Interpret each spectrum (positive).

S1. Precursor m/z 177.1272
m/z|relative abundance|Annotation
58.065|6|
67.055|19|C5H7+
79.054|22|C6H7+
81.070|25|C6H9+
91.054|25|C7H7+
93.070|54|C7H9+
95.085|10|C7H11+
107.049|9|C7H7O+
107.085|17|C8H11+
117.070|11|C9H9+
119.049|11|C8H7O+
121.101|23|C9H13+
131.085|18|C10H11+
133.101|17|C10H13+
135.117|9|C10H15+
149.132|11|C11H17+
159.117|38|C12H15+
177.127|100|C12H17O+ precursor
ID: Composition C12H17O+; not identified further. Confidence 1.00. tR 6.0 min.

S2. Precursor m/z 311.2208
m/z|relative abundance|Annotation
55.018|49|C3H3O+
55.055|42|C4H7+
67.055|62|C5H7+
71.086|45|C5H11+
81.070|72|C6H9+
83.086|46|C6H11+
91.054|38|C7H7+
93.070|39|C7H9+
95.085|43|C7H11+
99.080|36|C6H11O+
107.085|35|C8H11+
109.101|33|C8H13+
111.080|91|C7H11O+
121.101|56|C9H13+
125.096|46|C8H13O+
151.112|40|C10H15O+
293.210|100|C18H29O3+
311.222|35|C18H31O4+ precursor
ID: Composition C18H31O4+; not identified further. Confidence 1.00. tR 6.1 min.

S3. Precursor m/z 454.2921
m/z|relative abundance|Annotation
57.034|3|
57.070|12|C4H9+
62.060|27|C2H8NO+
69.070|2|
71.086|10|C5H11+
81.070|4|
83.086|4|C6H11+
85.101|7|C6H13+
95.085|7|C7H11+
97.101|2|
109.101|3|
155.010|7|C3H8O5P+
282.279|11|C18H36NO+
313.273|100|C19H37O3+
314.277|11|
393.240|3|
ID: lysophosphatidylethanolamine; LPE 16:0; C21H44NO7P; [M+H]+. tR 6.1 min.

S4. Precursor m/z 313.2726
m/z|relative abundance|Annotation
57.034|7|C3H5O+
57.070|39|C4H9+
67.054|4|C5H7+
69.070|8|C5H9+
71.086|30|C5H11+
81.070|11|C6H9+
83.086|7|C6H11+
85.101|19|C6H13+
95.086|26|C7H11+
97.101|4|C7H13+
109.101|9|C8H13+
137.131|2|
199.935|2|
232.963|2|
259.062|3|
268.272|2|
293.361|2|
313.273|100|C19H37O3+ precursor
ID: Composition C19H37O3+; not identified further. May be an in-source fragment. Confidence 1.00. tR 6.1 min.

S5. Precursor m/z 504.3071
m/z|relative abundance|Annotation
62.060|40|C2H8NO+
65.047|5|
67.055|24|C5H7+
79.054|7|C6H7+
81.070|32|C6H9+
93.070|12|C7H9+
95.086|30|C7H11+
105.070|13|C8H9+
107.085|10|C8H11+
109.101|10|C8H13+
119.086|8|C9H11+
133.101|7|C10H13+
145.101|8|C11H13+
173.020|6|
218.803|6|
329.979|8|
362.278|9|
363.289|100|C23H39O3+
ID: LPE 20:3, C25H46NO7P, [M+H]+; lysophosphatidylethanolamine by its class-specific fragments. tR 6.1 min.

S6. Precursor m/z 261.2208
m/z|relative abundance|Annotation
67.055|23|C5H7+
79.054|30|C6H7+
81.070|33|C6H9+
91.054|15|C7H7+
93.070|54|C7H9+
95.085|30|C7H11+
107.085|46|C8H11+
109.101|13|C8H13+
121.101|41|C9H13+
131.085|19|C10H11+
135.117|31|C10H15+
145.101|17|C11H13+
147.117|14|C11H15+
149.132|28|C11H17+
161.132|13|C12H17+
163.148|21|C12H19+
243.211|41|C18H27+
261.221|100|C18H29O+ precursor
ID: Composition C18H29O+; not identified further. Confidence 1.00. tR 6.1 min.

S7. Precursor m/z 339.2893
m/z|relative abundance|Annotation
55.055|24|C4H7+
57.034|24|C3H5O+
57.070|22|C4H9+
67.055|32|C5H7+
69.070|59|C5H9+
71.086|11|C5H11+
79.054|11|C6H7+
81.070|49|C6H9+
83.086|44|C6H11+
93.070|18|C7H9+
95.086|49|C7H11+
97.065|12|C6H9O+
97.101|29|C7H13+
107.086|16|C8H11+
109.101|23|C8H13+
121.101|25|C9H13+
135.117|20|C10H15+
339.290|100|C21H39O3+ precursor
ID: Composition C21H39O3+; not identified further. Confidence 1.00. tR 6.1 min.

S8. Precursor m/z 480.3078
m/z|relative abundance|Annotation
55.055|5|C4H7+
57.034|6|C3H5O+
57.070|6|C4H9+
67.055|6|C5H7+
69.070|13|C5H9+
71.086|3|
81.070|12|C6H9+
83.086|13|C6H11+
93.070|4|
95.086|12|C7H11+
97.101|10|C7H13+
107.086|4|
109.101|7|C8H13+
111.117|3|
121.101|8|C9H13+
135.117|6|C10H15+
339.289|100|C21H39O3+
340.292|11|
ID: Level 3: LPE 18:1 | C23H46NO7P | [M+H]+. tR 6.1 min.

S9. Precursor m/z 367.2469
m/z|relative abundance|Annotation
55.055|17|C4H7+
67.055|21|C5H7+
69.070|15|C5H9+
71.086|31|C5H11+
79.054|13|C6H7+
81.070|20|C6H9+
93.070|19|C7H9+
95.086|17|C7H11+
97.101|20|C7H13+
99.080|17|C6H11O+
107.085|17|C8H11+
109.101|19|C8H13+
125.096|32|C8H13O+
133.101|19|C10H13+
275.200|20|C18H27O2+
293.211|72|C18H29O3+
308.259|14|
367.246|100|C21H35O5+ precursor
ID: Composition C21H35O5+; not identified further. Confidence 0.96. tR 6.2 min.

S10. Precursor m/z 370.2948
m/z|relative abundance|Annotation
67.054|80|C5H7+
69.070|61|C5H9+
71.086|59|C5H11+
79.054|46|C6H7+
81.070|100|C6H9+
83.085|40|C6H11+
93.070|71|C7H9+
95.085|82|C7H11+
97.101|39|C7H13+
99.080|41|C6H11O+
107.085|55|C8H11+
109.101|75|C8H13+
121.101|46|C9H13+
125.096|37|C8H13O+
135.117|47|C10H15+
147.117|35|C11H15+
151.112|59|C10H15O+
277.216|58|C18H29O2+
ID: C21H40NO4+; most likely C21H36O4 as [M+NH4]+. No structure assigned. Confidence 0.93. tR 6.2 min.

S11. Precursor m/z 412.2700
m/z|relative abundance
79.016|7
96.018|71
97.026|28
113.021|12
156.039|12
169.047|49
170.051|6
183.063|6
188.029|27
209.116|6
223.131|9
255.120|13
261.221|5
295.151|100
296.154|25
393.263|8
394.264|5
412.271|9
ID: Unknown. tR 6.2 min.

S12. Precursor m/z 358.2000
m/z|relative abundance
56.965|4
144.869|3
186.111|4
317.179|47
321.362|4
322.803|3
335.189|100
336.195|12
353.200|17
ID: No confident match or formula. tR 6.2 min.

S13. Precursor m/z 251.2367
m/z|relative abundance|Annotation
57.034|21|C3H5O+
57.070|9|C4H9+
67.055|42|C5H7+
69.070|12|C5H9+
71.086|11|C5H11+
79.054|11|C6H7+
81.070|87|C6H9+
83.086|20|C6H11+
93.070|25|C7H9+
95.085|100|C7H11+
107.085|8|C8H11+
109.065|11|C7H9O+
109.101|56|C8H13+
121.101|30|C9H13+
135.117|20|C10H15+
169.159|42|C11H21O+
229.074|12|
251.237|37|C17H31O+ precursor
ID: Composition C17H31O+; not identified further. Likely class: Organooxygen compounds. Confidence 1.00. tR 6.2 min.

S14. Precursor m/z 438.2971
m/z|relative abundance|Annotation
55.055|2|
57.070|2|
58.066|2|
81.070|3|C6H9+
83.086|3|C6H11+
84.081|9|C5H10N+
95.085|3|C7H11+
155.010|4|C3H8O5P+
266.284|100|C18H36N+
267.288|8|
284.294|44|C18H38NO+
285.298|3|
364.263|3|
420.289|19|C21H43NO5P+
438.298|14|C21H45NO6P+ precursor
ID: C21H44NO6P, seen as [M+H]+: LPE O-16:1. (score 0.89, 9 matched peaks). tR 6.3 min.

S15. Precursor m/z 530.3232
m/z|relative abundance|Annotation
55.055|4|C4H7+
67.054|25|C5H7+
69.070|6|C5H9+
79.054|16|C6H7+
81.070|25|C6H9+
83.086|5|C6H11+
91.054|12|C7H7+
93.070|27|C7H9+
95.086|20|C7H11+
105.070|7|C8H9+
107.086|13|C8H11+
119.085|15|C9H11+
121.101|13|C9H13+
133.100|5|C10H13+
135.117|4|
389.305|100|C25H41O3+
390.309|16|
461.015|4|
ID: lysophosphatidylethanolamine; LPE 22:4; C27H48NO7P; [M+H]+. tR 6.3 min.

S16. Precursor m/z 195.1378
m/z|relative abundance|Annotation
67.055|57|C5H7+
79.054|39|C6H7+
81.070|100|C6H9+
83.049|21|C5H7O+
91.054|21|C7H7+
93.070|79|C7H9+
95.085|52|C7H11+
97.065|20|C6H9O+
107.085|37|C8H11+
113.964|22|
131.085|20|C10H11+
133.101|25|C10H13+
135.044|65|
135.117|66|C10H15+
149.133|31|C11H17+
159.117|37|C12H15+
177.128|24|C12H17O+
195.138|35|C12H19O2+ precursor
ID: Composition C12H19O2+; not identified further. Confidence 1.00. tR 6.3 min.

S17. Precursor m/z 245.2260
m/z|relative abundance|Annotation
67.054|20|C5H7+
79.054|16|C6H7+
81.070|24|C6H9+
83.086|15|C6H11+
93.070|16|C7H9+
95.086|20|C7H11+
97.101|23|C7H13+
107.086|19|C8H11+
119.086|21|C9H11+
121.101|23|C9H13+
125.096|27|
133.101|31|C10H13+
147.117|25|C11H15+
161.132|38|C12H17+
163.148|18|C12H19+
175.149|15|C13H19+
189.112|18|
245.226|100|C18H29+ precursor
ID: Composition C18H29+; not identified further. Confidence 1.00. tR 6.3 min.
Ranked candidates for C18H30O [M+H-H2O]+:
octadeca-7,9,12,15-tetraen-6-ol, CCC=CCC=CCC=CC=CC(O)CCCCC 44%
octadeca-3,6,10,12-tetraen-9-ol, CCC=CCC=CCC(O)C=CC=CCCCCC 6%
octadeca-4,6,9,12-tetraen-3-ol, CCCCCC=CCC=CCC=CC=CC(O)CC 4%
something else 46%

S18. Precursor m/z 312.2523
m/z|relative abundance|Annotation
55.055|7|C4H7+
60.045|37|C2H6NO+
67.055|9|C5H7+
69.070|18|C5H9+
81.070|14|C6H9+
83.086|14|C6H11+
95.086|15|C7H11+
97.101|13|C7H13+
109.101|9|C8H13+
114.128|12|C7H16N+
133.101|8|C10H13+
154.122|7|C9H16NO+
217.195|7|C16H25+
235.205|9|C16H27O+
252.232|14|C16H30NO+
270.242|20|C16H32NO2+
294.242|9|C18H32NO2+
312.253|100|C18H34NO3+ precursor
ID: Composition C18H34NO3+; not identified further. Confidence 0.99. tR 6.3 min.

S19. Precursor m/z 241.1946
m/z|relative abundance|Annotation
57.070|5|C4H9+
67.054|2|C5H7+
69.070|5|C5H9+
71.086|3|C5H11+
117.070|11|C9H9+
129.070|10|C10H9+
131.085|12|C10H11+
143.085|15|C11H11+
145.101|5|C11H13+
147.117|3|C11H15+
157.101|14|C12H13+
159.117|6|C12H15+
171.117|24|C13H15+
173.133|33|C13H17+
185.132|28|C14H17+
199.148|25|C15H19+
231.899|2|
241.195|100|C18H25+ precursor
ID: Composition C18H25+; not identified further. Confidence 0.99. tR 6.3 min.

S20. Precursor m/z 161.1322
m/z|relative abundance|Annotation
67.055|7|C5H7+
69.070|2|C5H9+
78.931|2|
79.054|11|C6H7+
81.070|11|C6H9+
91.054|34|C7H7+
93.070|10|C7H9+
95.086|5|C7H11+
105.070|39|C8H9+
106.073|3|
107.085|1|
117.070|2|C9H9+
119.085|35|C9H11+
119.957|4|
133.101|27|C10H13+
137.967|2|
159.117|2|
161.132|100|C12H17+ precursor
ID: Composition C12H17+; not identified further. Confidence 0.99. tR 6.3 min.

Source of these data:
Organism: Mus musculus
Acquired on: Q Exactive
Method: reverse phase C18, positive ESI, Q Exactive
Material: ileum
Extract: methanol-water (1:1)
Data set: ABX 3D Mouse Plates 1-16
Tags: 3DMouse
